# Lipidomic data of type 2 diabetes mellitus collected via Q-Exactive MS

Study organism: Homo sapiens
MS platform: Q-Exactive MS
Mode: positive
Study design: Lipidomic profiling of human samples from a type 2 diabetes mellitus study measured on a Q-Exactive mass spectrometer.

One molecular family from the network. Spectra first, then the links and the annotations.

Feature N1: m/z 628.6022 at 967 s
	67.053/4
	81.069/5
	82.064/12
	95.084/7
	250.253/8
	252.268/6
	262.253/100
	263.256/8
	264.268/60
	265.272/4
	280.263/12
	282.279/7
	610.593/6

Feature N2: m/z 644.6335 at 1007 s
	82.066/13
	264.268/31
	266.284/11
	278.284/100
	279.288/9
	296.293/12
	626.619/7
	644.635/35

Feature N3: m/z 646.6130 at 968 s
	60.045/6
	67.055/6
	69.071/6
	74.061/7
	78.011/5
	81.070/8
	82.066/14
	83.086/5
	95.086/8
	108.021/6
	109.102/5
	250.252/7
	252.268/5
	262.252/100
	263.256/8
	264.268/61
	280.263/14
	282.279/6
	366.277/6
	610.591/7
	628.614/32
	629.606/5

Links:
N2 vs N1: delta m/z 16.031, +CH4
N3 vs N1: delta m/z 18.011, +H2O

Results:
N1: Lipid: Cer 42:3;O2 (C42H79NO3, [M+H-H2O]+). Only the total of carbons and double bonds is known.
N2: Fragments are those of a ceramide. Mass fits Cer 43:2;O2, C43H83NO3, as [M+H-H2O]+.
N3: ceramide; Cer 42:3;O2; C42H79NO3; [M+H]+.
